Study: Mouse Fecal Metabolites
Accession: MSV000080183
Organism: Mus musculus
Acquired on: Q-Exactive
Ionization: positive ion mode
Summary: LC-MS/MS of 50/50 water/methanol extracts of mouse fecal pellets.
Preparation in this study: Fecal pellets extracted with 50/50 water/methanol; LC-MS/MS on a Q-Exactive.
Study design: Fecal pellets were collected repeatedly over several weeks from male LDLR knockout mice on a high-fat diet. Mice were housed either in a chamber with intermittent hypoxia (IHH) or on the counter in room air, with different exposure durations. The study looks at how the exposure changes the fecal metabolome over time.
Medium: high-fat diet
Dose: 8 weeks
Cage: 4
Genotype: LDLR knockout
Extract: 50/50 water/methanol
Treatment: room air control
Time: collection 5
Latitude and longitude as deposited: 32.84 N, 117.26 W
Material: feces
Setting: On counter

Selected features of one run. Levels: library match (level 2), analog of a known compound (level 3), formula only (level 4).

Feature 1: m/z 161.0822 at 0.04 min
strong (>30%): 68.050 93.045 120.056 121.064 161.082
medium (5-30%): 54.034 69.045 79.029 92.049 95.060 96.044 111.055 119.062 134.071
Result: Ion formula C8H9N4+; adduct and structure open. Confidence 1.00.
Peak assignments: 54.034 C3H4N+ (C5H5N3 lost); 68.050 C4H6N+ (C4H3N3 lost); 69.045 C3H5N2+ (C5H4N2 lost); 79.029 C4H3N2+ (C4H6N2 lost); 92.049 C6H6N+ (C2H3N3 lost); 93.045 C5H5N2+ (C3H4N2 lost); 95.060 C5H7N2+ (C3H2N2 lost); 120.056 C6H6N3+ (C2H3N lost); 134.071 C7H8N3+ (HCN lost); 161.082 precursor

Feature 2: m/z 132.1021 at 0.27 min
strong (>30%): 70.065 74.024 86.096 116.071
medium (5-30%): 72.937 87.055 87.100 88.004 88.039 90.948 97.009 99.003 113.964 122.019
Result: Ion formula C6H14NO2+; adduct and structure open. Class: Carboxylic acids and derivatives. Possibly formed in the source. Confidence 1.00.
Peak assignments: 70.065 C4H8N+ (C2H6O2 lost); 74.024 C2H4NO2+ (C4H10 lost); 86.096 C5H12N+ (CH2O2 lost); 88.039 C3H6NO2+ (C3H8 lost); 116.071 C5H10NO2+ (CH4 lost)

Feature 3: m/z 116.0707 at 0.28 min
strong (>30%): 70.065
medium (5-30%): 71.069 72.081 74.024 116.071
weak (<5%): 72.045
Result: Ion formula C5H10NO2+; adduct and structure open. Confidence 1.00.
Peak assignments: 70.065 C4H8N+ (CH2O2 lost); 72.045 C3H6NO+ (C2H4O lost); 72.081 C4H10N+ (CO2 lost); 74.024 C2H4NO2+ (C3H6 lost); 116.071 precursor

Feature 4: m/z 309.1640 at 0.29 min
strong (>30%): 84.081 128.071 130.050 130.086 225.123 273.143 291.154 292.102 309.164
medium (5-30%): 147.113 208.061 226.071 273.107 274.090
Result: Ion C12H25N2O7+, likely [M+H]+ of C12H24N2O7; structure open. Class: Carboxylic acids and derivatives. Confidence 0.98.
Candidates for C12H24N2O7 [M+H]+, with the chance of each: fructosyl-lysine, NC(CCCCNCC(=O)C(O)C(O)C(O)CO)C(=O)O: 0.37; NC(CCCCNCC1(O)OCC(O)C(O)C1O)C(=O)O: 0.08; NCCCCC(NCC(=O)C(O)C(O)C(O)CO)C(=O)O: 0.05; e-Fructoselysine, NC(CCCCNCC1(O)OC(CO)C(O)C1O)C(=O)O: 0.05; NCCCCC(NCC1(O)OC(CO)C(O)C1O)C(=O)O: 0.04; not listed: 0.41
Peak assignments: 84.081 C5H10N+; 128.071 C6H10NO2+ (C6H15NO5 lost); 130.050 C5H8NO3+ (C7H17NO4 lost); 130.086 C6H12NO2+ (C6H13NO5 lost); 147.113 C6H15N2O2+ (C6H10O5 lost); 225.123 C11H17N2O3+ (CH8O4 lost); 273.143 C12H21N2O5+ (2 H2O lost); 291.154 C12H23N2O6+ (H2O lost); 309.164 precursor

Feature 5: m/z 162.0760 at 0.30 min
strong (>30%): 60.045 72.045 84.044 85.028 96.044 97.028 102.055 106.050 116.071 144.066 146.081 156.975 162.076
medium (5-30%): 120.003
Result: The ion is best explained as C6H12NO4+.
Peak assignments: 60.045 C2H6NO+ (C4H6O3 lost); 72.045 C3H6NO+ (C3H6O3 lost); 84.044 C4H6NO+ (C2H6O3 lost); 85.028 C4H5O2+ (C2H7NO2 lost); 96.044 C5H6NO+ (CH6O3 lost); 97.028 C5H5O2+ (CH7NO2 lost); 102.055 C4H8NO2+ (C2H4O2 lost); 106.050 C3H8NO3+ (C3H4O lost); 116.071 C5H10NO2+ (CH2O2 lost); 144.066 C6H10NO3+ (H2O lost); 162.076 precursor

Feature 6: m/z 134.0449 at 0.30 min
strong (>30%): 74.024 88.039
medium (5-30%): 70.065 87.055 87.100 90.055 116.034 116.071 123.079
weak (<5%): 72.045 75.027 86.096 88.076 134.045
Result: Best structure, with high confidence: Aspartic acid, NC(CC(=O)O)C(=O)O (C4H7NO4, [M+H]+). Class: Carboxylic acids and derivatives. Confidence 0.95.
Candidates for C4H7NO4 [M+H]+, with the chance of each: Aspartic acid, NC(CC(=O)O)C(=O)O: 0.95; not listed: 0.05
Peak assignments: 72.045 C3H6NO+ (CH2O3 lost); 74.024 C2H4NO2+ (C2H4O2 lost); 88.039 C3H6NO2+ (CH2O2 lost); 90.055 C3H8NO2+ (CO2 lost); 116.034 C4H6NO3+ (H2O lost); 134.045 precursor

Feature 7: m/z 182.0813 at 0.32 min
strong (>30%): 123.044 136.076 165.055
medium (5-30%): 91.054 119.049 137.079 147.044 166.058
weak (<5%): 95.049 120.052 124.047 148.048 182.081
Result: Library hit: Tyrosine; C9H11NO3; [M+H]+; NC(Cc1ccc(O)cc1)C(=O)O.
Peak assignments: 91.054 C7H7+ (C2H5NO3 lost); 95.049 C6H7O+ (C3H5NO2 lost); 119.049 C8H7O+ (CH5NO2 lost); 123.044 C7H7O2+ (C2H5NO lost); 136.076 C8H10NO+ (CH2O2 lost); 147.044 C9H7O2+ (H2O + NH3 lost); 165.055 C9H9O3+ (NH3 lost); 182.081 precursor

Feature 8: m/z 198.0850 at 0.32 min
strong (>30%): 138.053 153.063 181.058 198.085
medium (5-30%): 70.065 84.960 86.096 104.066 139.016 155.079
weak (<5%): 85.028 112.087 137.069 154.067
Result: [M+Na]+ of C6H13N3O3. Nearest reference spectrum Citrulline, O=C(N)NCCCC(N)C(=O)O; the fit is partial, so an isomer is as likely. Class: Organic acids and derivatives / Carboxylic acids and derivatives.
Peak assignments: 137.069 C5H10N2NaO+ (CH3NO2 lost); 138.053 C5H9NNaO2+ (CH4N2O lost); 153.063 C5H10N2NaO2+ (CH3NO lost); 155.079 C5H12N2NaO2+ (HNCO lost); 181.058 C6H10N2NaO3+ (NH3 lost); 198.085 precursor

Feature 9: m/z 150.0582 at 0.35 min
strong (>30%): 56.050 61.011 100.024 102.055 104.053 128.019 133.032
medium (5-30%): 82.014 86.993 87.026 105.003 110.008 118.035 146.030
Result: Best structure, with high confidence: Methionine, CSCCC(N)C(=O)O (C5H11NO2S, [M+H]+). Confidence 0.92.
Candidates for C5H11NO2S [M+H]+, with the chance of each: Methionine, CSCCC(N)C(=O)O: 0.92; not listed: 0.08
Peak assignments: 56.050 C3H6N+ (C2H6O2S lost); 61.011 C2H5S+ (C3H7NO2 lost); 87.026 C4H7S+ (CH5NO2 lost); 102.055 C4H8NO2+ (CH4S lost); 104.053 C4H10NS+ (CH2O2 lost); 133.032 C5H9O2S+ (NH3 lost)

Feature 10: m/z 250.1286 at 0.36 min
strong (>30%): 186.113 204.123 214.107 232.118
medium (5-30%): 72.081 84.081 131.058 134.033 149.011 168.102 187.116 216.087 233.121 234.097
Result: Ion C10H20NO6+, likely [M+H]+ of C10H19NO6; structure open. Class: Carboxylic acids and derivatives. Confidence 0.97.
Candidates for C10H19NO6 [M+H]+, with the chance of each: CC(C)C(NCC1(O)OCC(O)C1O)C(=O)O (in silico): 0.14; CC(C)C(NCC(=O)C(O)C(O)CO)C(=O)O: 0.13; O=C(O)CCCCNCC1(O)OCC(O)C1O: 0.04; not listed: 0.69
Peak assignments: 72.081 C4H10N+ (C6H10O6 lost); 84.081 C5H10N+ (C5H10O6 lost); 168.102 C9H14NO2+ (CH6O4 lost); 186.113 C9H16NO3+ (CH2O2 + H2O lost); 204.123 C9H18NO4+ (CH2O2 lost); 214.107 C10H16NO4+ (2 H2O lost); 216.087 C9H14NO5+ (CH6O lost); 232.118 C10H18NO5+ (H2O lost); 234.097 C9H16NO6+ (CH4 lost)

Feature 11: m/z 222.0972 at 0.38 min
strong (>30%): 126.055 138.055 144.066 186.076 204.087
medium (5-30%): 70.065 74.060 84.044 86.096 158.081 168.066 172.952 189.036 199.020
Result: Ion C8H16NO6+, likely [M+H]+ of C8H15NO6; structure open. Class: Organooxygen compounds. Confidence 0.95.
Candidates for C8H15NO6 [M+H]+, with the chance of each: N-Acetyl-D-Mannosamine, CC(=O)NC(C=O)C(O)C(O)C(O)CO: 0.11; N-acetylglucosamine, CC(=O)NC1C(O)OC(CO)C(O)C1O: 0.10; CN(C=O)C1C(O)OC(CO)C(O)C1O: 0.04; not listed: 0.75
Peak assignments: 70.065 C4H8N+ (C4H8O6 lost); 74.060 C3H8NO+ (C5H8O5 lost); 84.044 C4H6NO+ (C4H10O5 lost); 86.096 C5H12N+ (C3H4O6 lost); 126.055 C6H8NO2+ (C2H8O4 lost); 138.055 C7H8NO2+ (CH8O4 lost); 144.066 C6H10NO3+ (C2H6O3 lost); 158.081 C7H12NO3+ (CH2O2 + H2O lost); 168.066 C8H10NO3+ (3 H2O lost); 186.076 C8H12NO4+ (2 H2O lost); 204.087 C8H14NO5+ (H2O lost)

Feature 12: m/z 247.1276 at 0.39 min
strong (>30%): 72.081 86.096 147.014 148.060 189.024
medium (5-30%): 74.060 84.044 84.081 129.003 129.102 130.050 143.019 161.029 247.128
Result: Ion C10H19N2O5+, likely [M+H]+ of C10H18N2O5; structure open. Class: Carboxylic acids and derivatives. Confidence 0.99.
Candidates for C10H18N2O5 [M+H]+, with the chance of each: Val-Glu, CC(C)C(N)C(=O)NC(CCC(=O)O)C(=O)O: 0.16; not listed: 0.84
Peak assignments: 72.081 C4H10N+ (C6H9NO5 lost); 74.060 C3H8NO+ (C7H11NO4 lost); 84.044 C4H6NO+ (C6H13NO4 lost); 84.081 C5H10N+ (C5H9NO5 lost); 86.096 C5H12N+ (C5H7NO5 lost); 129.102 C6H13N2O+ (C4H6O4 lost); 130.050 C5H8NO3+ (C5H11NO2 lost); 148.060 C5H10NO4+ (C5H9NO lost); 247.128 precursor

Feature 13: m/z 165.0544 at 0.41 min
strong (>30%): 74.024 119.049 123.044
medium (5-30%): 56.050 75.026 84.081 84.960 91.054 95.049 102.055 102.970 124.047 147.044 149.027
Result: Ion formula C9H9O3+; adduct and structure open. Possibly formed in the source. Confidence 1.00.
Peak assignments: 91.054 C7H7+ (C2H2O3 lost); 95.049 C6H7O+ (C3H2O2 lost); 119.049 C8H7O+ (CH2O2 lost); 123.044 C7H7O2+ (C2H2O lost); 147.044 C9H7O2+ (H2O lost)

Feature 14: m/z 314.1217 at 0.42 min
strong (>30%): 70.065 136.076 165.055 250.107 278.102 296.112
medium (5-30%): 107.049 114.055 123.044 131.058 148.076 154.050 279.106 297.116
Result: Ion C14H20NO7+, likely [M+H]+ of C14H19NO7; structure open. Confidence 0.98.
Candidates for C14H19NO7 [M+H]+, with the chance of each: O=C(O)C(Cc1ccc(O)cc1)NCC1(O)OCC(O)C1O (in silico): 0.13; O=C(O)C(Cc1ccc(O)cc1)NCC(=O)C(O)C(O)CO (in silico): 0.06; not listed: 0.81
Peak assignments: 70.065 C4H8N+; 107.049 C7H7O+; 114.055 C5H8NO2+; 123.044 C7H7O2+ (C7H13NO5 lost); 136.076 C8H10NO+ (C6H10O6 lost); 148.076 C9H10NO+ (C5H10O6 lost); 154.050 C7H8NO3+ (C7H12O4 lost); 165.055 C9H9O3+ (C5H11NO4 lost); 250.107 C13H16NO4+ (CH2O2 + H2O lost); 278.102 C14H16NO5+ (2 H2O lost); 296.112 C14H18NO6+ (H2O lost)

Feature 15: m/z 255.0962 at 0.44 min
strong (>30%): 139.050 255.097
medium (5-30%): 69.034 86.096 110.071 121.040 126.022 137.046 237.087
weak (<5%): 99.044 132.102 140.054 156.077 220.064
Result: Ion formula C11H15N2O5+; adduct and structure open. Confidence 0.97.
Peak assignments: 69.034 C4H5O+ (C7H10N2O4 lost); 86.096 C5H12N+ (C6H3NO5 lost); 99.044 C5H7O2+ (C6H8N2O3 lost); 121.040 C6H5N2O+ (C5H10O4 lost); 139.050 C6H7N2O2+ (C5H8O3 lost); 237.087 C11H13N2O4+ (H2O lost); 255.097 precursor

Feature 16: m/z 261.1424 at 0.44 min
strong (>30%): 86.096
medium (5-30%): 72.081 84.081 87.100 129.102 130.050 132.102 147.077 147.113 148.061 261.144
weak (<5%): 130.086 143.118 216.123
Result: Tentative composition C11H21N2O5+. Confidence 0.69.
Peak assignments: 72.081 C4H10N+ (C7H11NO5 lost); 84.081 C5H10N+ (C6H11NO5 lost); 86.096 C5H12N+ (C6H9NO5 lost); 129.102 C6H13N2O+ (C5H8O4 lost); 130.050 C5H8NO3+ (C6H13NO2 lost); 130.086 C6H12NO2+ (C5H9NO3 lost); 132.102 C6H14NO2+ (C5H7NO3 lost); 147.077 C5H11N2O3+ (C6H10O2 lost); 147.113 C6H15N2O2+ (C5H6O3 lost); 148.061 C5H10NO4+ (C6H11NO lost); 261.144 precursor

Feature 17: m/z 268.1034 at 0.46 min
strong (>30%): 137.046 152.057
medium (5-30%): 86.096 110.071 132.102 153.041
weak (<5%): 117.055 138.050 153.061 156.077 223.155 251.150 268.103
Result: Ion C10H14N5O4+, likely [M+H]+ of C10H13N5O4; structure open. Confidence 0.97.
Candidates for C10H13N5O4 [M+H]+, with the chance of each: 2'-Deoxyguanosine, N=c1nc(O)c2ncn(C3CC(O)C(CO)O3)c2[nH]1: 0.14; not listed: 0.86
Peak assignments: 110.071 C5H8N3+ (C5H6N2O4 lost); 137.046 C5H5N4O+ (C5H9NO3 lost); 152.057 C5H6N5O+ (C5H8O3 lost); 153.041 C5H5N4O2+ (C5H9NO2 lost); 156.077 C6H10N3O2+ (C4H4N2O2 lost); 268.103 precursor

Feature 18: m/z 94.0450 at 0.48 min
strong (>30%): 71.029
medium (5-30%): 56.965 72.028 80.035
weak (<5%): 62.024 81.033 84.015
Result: Unknown.

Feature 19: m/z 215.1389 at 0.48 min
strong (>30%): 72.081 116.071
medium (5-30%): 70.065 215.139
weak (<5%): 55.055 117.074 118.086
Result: Putatively Valylproline (C10H18N2O3, [M+H]+): C(=O)(O)C1CCCN1C(=O)C(N)C(C)C No standard was run, so an isomer is possible. Compound class: Organic acids and derivatives / Carboxylic acids and derivatives.
Peak assignments: 55.055 C4H7+ (C6H12N2O3 lost); 70.065 C4H8N+ pyrrolinium (proline/pyrrolidine immonium); 72.081 C4H10N+ valine immonium; 116.071 C5H10NO2+ (C5H9NO lost); 118.086 C5H12NO2+ (C5H7NO lost); 215.139 precursor

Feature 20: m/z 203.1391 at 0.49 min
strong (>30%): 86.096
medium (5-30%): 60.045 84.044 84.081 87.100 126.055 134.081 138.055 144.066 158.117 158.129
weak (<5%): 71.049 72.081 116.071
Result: Ion C9H19N2O3+, likely [M+H]+ of C9H18N2O3; structure open. Class: Carboxylic acids and derivatives. Confidence 0.97.
Peak assignments: 60.045 C2H6NO+ (C7H13NO2 lost); 84.044 C4H6NO+ (C5H13NO2 lost); 84.081 C5H10N+ (C4H9NO3 lost); 86.096 C5H12N+ (C4H7NO3 lost); 126.055 C6H8NO2+ (C3H11NO lost); 134.081 C5H12NO3+ (C4H7N lost); 144.066 C6H10NO3+ (C3H9N lost); 158.117 C8H16NO2+ (CH3NO lost)

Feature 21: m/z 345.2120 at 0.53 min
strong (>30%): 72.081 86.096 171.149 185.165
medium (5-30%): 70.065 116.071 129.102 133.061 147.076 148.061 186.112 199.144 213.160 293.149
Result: Ion C15H29N4O5+, likely [M+H]+ of C15H28N4O5; structure open. Class: Polypeptides. Confidence 0.97.
Peak assignments: 70.065 C4H8N+; 72.081 C4H10N+; 86.096 C5H12N+; 116.071 C5H10NO2+; 129.102 C6H13N2O+; 133.061 C4H9N2O3+; 147.076 C5H11N2O3+ (C10H18N2O2 lost); 148.061 C5H10NO4+ (C10H19N3O lost); 171.149 C9H19N2O+ (C6H10N2O4 lost); 185.165 C10H21N2O+ (C5H8N2O4 lost); 186.112 C9H16NO3+ (C6H13N3O2 lost); 199.144 C10H19N2O2+ (C5H10N2O3 lost); 213.160 C11H21N2O2+ (C4H8N2O3 lost)

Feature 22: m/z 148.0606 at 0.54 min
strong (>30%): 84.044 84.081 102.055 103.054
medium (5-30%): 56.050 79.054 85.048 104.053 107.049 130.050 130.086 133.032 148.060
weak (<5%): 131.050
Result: Best structure, with high confidence: glutamic acid, NC(CCC(=O)O)C(=O)O (C5H9NO4, [M+H]+). Class: Carboxylic acids and derivatives. Confidence 0.97.
Candidates for C5H9NO4 [M+H]+, with the chance of each: glutamic acid, NC(CCC(=O)O)C(=O)O: 0.97; not listed: 0.03
Peak assignments: 56.050 C3H6N+ (C2H4O4 lost); 84.044 C4H6NO+ (CH2O2 + H2O lost); 102.055 C4H8NO2+ (CH2O2 lost); 130.050 C5H8NO3+ (H2O lost); 148.060 precursor

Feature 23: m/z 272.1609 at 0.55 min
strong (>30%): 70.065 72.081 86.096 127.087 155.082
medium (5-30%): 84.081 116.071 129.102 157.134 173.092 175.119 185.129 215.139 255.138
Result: Ion C12H22N3O4+, likely [M+H]+ of C12H21N3O4; structure open. Confidence 0.99.
Candidates for C12H21N3O4 [M+H]+, with the chance of each: Gly-Pro-Val, CC(C)C(NC(=O)C1CCCN1C(=O)CN)C(=O)O: 0.14; not listed: 0.86
Peak assignments: 70.065 C4H8N+; 72.081 C4H10N+; 84.081 C5H10N+ (C7H12N2O4 lost); 86.096 C5H12N+ (C7H10N2O4 lost); 116.071 C5H10NO2+ (C7H12N2O2 lost); 127.087 C6H11N2O+ (C6H11NO3 lost); 129.102 C6H13N2O+ (C6H9NO3 lost); 155.082 C7H11N2O2+ (C5H11NO2 lost); 157.134 C8H17N2O+ (C4H5NO3 lost); 173.092 C7H13N2O3+ (C5H9NO lost); 185.129 C9H17N2O2+ (C3H5NO2 lost); 215.139 C10H19N2O3+ (C2H3NO lost)

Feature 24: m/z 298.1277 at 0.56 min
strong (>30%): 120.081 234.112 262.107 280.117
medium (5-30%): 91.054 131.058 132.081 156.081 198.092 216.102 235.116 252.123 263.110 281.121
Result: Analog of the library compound (O=CC(NC(Cc1ccccc1)C(=O)O)C(O)C(O)C(O)CO); mass difference -30.0106, -CH2O. Likely C14H19NO6, observed as [M+H]+. The formula is firmer than the structure.
Peak assignments: 91.054 C7H7+; 120.081 C8H10N+ (C6H10O6 lost); 132.081 C9H10N+ (C5H10O6 lost); 156.081 C11H10N+ (C3H10O6 lost); 198.092 C13H12NO+ (CH8O5 lost); 216.102 C13H14NO2+ (CH6O4 lost); 234.112 C13H16NO3+ (CH2O2 + H2O lost); 252.123 C13H18NO4+ (CH2O2 lost); 262.107 C14H16NO4+ (2 H2O lost); 280.117 C14H18NO5+ (H2O lost)

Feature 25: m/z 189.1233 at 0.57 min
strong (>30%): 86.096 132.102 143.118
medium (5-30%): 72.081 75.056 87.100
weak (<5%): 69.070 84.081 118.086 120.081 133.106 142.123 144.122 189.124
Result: Ion C8H17N2O3+, likely [M+H]+ of C8H16N2O3; structure open. Confidence 0.94.
Candidates for C8H16N2O3 [M+H]+, with the chance of each: Gly-Ile, CCC(C)C(NC(=O)CN)C(=O)O: 0.15; Gly-Leu, CC(C)CC(NC(=O)CN)C(=O)O: 0.12; not listed: 0.73
Peak assignments: 72.081 C4H10N+ (C4H7NO3 lost); 75.056 C2H7N2O+ (C6H10O2 lost); 84.081 C5H10N+ (C3H7NO3 lost); 86.096 C5H12N+ (C3H5NO3 lost); 118.086 C5H12NO2+ (C3H5NO lost); 132.102 C6H14NO2+ (C2H3NO lost); 143.118 C7H15N2O+ (CH2O2 lost); 189.124 precursor

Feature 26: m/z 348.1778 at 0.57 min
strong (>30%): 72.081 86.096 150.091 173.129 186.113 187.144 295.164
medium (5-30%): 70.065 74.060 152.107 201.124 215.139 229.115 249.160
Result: Ion C14H26N3O7+, likely [M+H]+ of C14H25N3O7; structure open. Class: Polypeptides. Confidence 0.99.
Peak assignments: 70.065 C4H8N+; 72.081 C4H10N+; 74.060 C3H8NO+; 86.096 C5H12N+; 150.091 C9H12NO+ (C5H14N2O6 lost); 152.107 C9H14NO+ (C5H12N2O6 lost); 173.129 C8H17N2O2+ (C6H9NO5 lost); 186.113 C9H16NO3+ (C5H10N2O4 lost); 187.144 C9H19N2O2+ (C5H7NO5 lost); 201.124 C9H17N2O3+ (C5H9NO4 lost); 215.139 C10H19N2O3+ (C4H7NO4 lost)

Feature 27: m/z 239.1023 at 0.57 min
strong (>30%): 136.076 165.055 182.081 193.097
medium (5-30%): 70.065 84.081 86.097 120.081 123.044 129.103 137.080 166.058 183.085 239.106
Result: [M+H]+, C11H14N2O4, NCC(=O)NC(Cc1ccc(O)cc1)C(=O)O, Gly-Tyr [level 2].
Peak assignments: 70.065 C4H8N+ (C7H7NO4 lost); 84.081 C5H10N+ (C6H5NO4 lost); 86.097 C5H12N+ (C6H3NO4 lost); 120.081 C8H10N+ phenylalanine immonium; 123.044 C7H7O2+ (C4H8N2O2 lost); 136.076 C8H10NO+ tyrosine immonium; 165.055 C9H9O3+ (C2H6N2O lost); 182.081 C9H12NO3+ (C2H3NO lost); 193.097 C10H13N2O2+ (CH2O2 lost)

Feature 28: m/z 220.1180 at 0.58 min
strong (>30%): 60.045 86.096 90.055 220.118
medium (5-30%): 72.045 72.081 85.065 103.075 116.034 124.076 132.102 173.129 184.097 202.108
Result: Formula C9H17NO5, ion [M+H]+. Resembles pantothenic acid (CC(C)(CO)C(O)C(=O)NCCC(=O)O) but not peak for peak; possibly an isomer. Class: Organooxygen compounds.
Peak assignments: 72.045 C3H6NO+ (C6H12O4 lost); 85.065 C5H9O+ (C4H9NO4 lost); 86.096 C5H12N+ (C4H6O5 lost); 90.055 C3H8NO2+ (C6H10O3 lost); 103.075 C5H11O2+ (C4H7NO3 lost); 116.034 C4H6NO3+ (C5H12O2 lost); 124.076 C7H10NO+ (C2H8O4 lost); 184.097 C9H14NO3+ (2 H2O lost); 202.108 C9H16NO4+ (H2O lost); 220.118 precursor

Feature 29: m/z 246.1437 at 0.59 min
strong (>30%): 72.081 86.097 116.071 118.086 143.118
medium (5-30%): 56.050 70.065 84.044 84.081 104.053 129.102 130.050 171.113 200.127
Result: Ion C10H20N3O4+, likely [M+H]+ of C10H19N3O4; structure open. Class: Carboxylic acids and derivatives. Confidence 1.00.
Candidates for C10H19N3O4 [M+H]+, with the chance of each: Gly-Leu-Gly, CC(C)CC(NC(=O)CN)C(=O)NCC(=O)O: 0.10; Gly-Ile-Gly, CCC(C)C(NC(=O)CN)C(=O)NCC(=O)O: 0.06; not listed: 0.84
Peak assignments: 56.050 C3H6N+ (C7H14N2O4 lost); 70.065 C4H8N+ (C6H12N2O4 lost); 72.081 C4H10N+ (C6H10N2O4 lost); 84.044 C4H6NO+ (C6H14N2O3 lost); 84.081 C5H10N+ (C5H10N2O4 lost); 86.097 C5H12N+ (C5H8N2O4 lost); 116.071 C5H10NO2+ (C5H10N2O2 lost); 118.086 C5H12NO2+ (C5H8N2O2 lost); 129.102 C6H13N2O+ (C4H7NO3 lost); 130.050 C5H8NO3+ (C5H12N2O lost); 143.118 C7H15N2O+ (C3H5NO3 lost); 171.113 C8H15N2O2+ (C2H5NO2 lost)

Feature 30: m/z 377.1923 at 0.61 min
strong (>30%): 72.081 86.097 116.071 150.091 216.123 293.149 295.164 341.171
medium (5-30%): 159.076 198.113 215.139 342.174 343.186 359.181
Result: Ion C16H29N2O8+, likely [M+H]+ of C16H28N2O8; structure open. Class: Carboxylic acids and derivatives. Confidence 0.97.
Peak assignments: 72.081 C4H10N+; 86.097 C5H12N+; 116.071 C5H10NO2+; 150.091 C9H12NO+; 159.076 C6H11N2O3+; 198.113 C10H16NO3+ (C6H13NO5 lost); 215.139 C10H19N2O3+ (C6H10O5 lost); 216.123 C10H18NO4+ (C6H11NO4 lost); 293.149 C15H21N2O4+ (CH8O4 lost); 295.164 C15H23N2O4+ (CH6O4 lost); 341.171 C16H25N2O6+ (2 H2O lost); 359.181 C16H27N2O7+ (H2O lost)
